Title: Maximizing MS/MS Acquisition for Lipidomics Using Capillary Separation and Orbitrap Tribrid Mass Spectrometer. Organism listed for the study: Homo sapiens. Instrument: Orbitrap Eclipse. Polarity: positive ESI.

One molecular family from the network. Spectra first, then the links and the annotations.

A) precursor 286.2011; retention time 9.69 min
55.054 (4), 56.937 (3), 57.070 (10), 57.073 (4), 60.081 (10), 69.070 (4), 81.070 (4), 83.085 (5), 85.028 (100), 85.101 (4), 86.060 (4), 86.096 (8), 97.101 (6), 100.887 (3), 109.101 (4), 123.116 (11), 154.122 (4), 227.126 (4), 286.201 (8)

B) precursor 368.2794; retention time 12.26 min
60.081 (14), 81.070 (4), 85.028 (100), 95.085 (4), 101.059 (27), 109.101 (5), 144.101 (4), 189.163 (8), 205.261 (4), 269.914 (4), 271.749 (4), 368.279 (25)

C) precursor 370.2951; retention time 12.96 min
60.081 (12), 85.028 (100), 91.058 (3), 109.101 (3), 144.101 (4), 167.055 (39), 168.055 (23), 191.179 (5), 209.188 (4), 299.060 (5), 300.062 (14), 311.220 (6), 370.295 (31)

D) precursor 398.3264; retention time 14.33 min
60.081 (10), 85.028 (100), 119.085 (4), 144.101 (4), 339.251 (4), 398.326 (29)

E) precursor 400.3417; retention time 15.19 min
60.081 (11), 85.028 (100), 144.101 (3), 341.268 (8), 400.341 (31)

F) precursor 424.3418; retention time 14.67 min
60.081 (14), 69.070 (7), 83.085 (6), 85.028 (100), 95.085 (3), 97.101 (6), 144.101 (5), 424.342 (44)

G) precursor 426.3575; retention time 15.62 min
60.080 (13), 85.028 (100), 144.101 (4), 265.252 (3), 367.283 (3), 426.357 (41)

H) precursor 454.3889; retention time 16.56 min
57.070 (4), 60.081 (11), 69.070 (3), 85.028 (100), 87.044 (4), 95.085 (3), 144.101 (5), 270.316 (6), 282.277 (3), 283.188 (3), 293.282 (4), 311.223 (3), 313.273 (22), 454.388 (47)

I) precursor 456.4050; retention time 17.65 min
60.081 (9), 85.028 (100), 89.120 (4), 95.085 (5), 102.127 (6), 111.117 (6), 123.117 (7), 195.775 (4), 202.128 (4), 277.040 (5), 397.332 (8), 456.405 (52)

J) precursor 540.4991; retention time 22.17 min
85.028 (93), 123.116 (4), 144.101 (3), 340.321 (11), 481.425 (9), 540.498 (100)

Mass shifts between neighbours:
F to J: +116.157, +C8H20
A to J: +254.298, +C18H38
F to G: +2.016, +H2
D to F: +26.015, +C2H2
E to F: +24.000, +C2
B to F: +56.062, +C4H8
F to H: +30.047, +C2H6
C to F: +54.047, +C4H6
G to I: +30.048, +C2H6

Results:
J: Peaks explained: 481.425 C30H57O4+, 340.321 C21H42NO2+, 85.028 C4H5O2+. acylcarnitine; CAR 26:0; C33H65NO4; [M+H]+.
F: Composition C25H46NO4+; not identified further. Likely class: Fatty Acyls.
A: Lipid: CAR 8:1 (C15H27NO4, [M+H]+).
G: Composition C25H48NO4+; not identified further. Likely class: Fatty Acyls.
D: Fragment formulas: 85.028 C4H5O2+, 60.081 C3H10N+. Lipid: CAR 16:1 (C23H43NO4, [M+H]+). Double-bond position and branching are not determined.
E: Composition C23H46NO4+; not identified further. Likely class: Fatty Acyls.
B: Main product ions: 189.163 C14H21+, 101.059 C5H9O2+, 85.028 C4H5O2+, 60.081 C3H10N+. Composition C21H38NO4+; not identified further. Likely class: Fatty Acyls. Estimated probability 1.00.
H: Level 3: CAR 20:1 | C27H51NO4 | [M+H]+. Double-bond position and branching are not determined.
C: Level 3: CAR 14:1 | C21H39NO4 | [M+H]+. Double-bond position and branching are not determined.
I: Lipid: CAR 20:0 (C27H53NO4, [M+H]+).
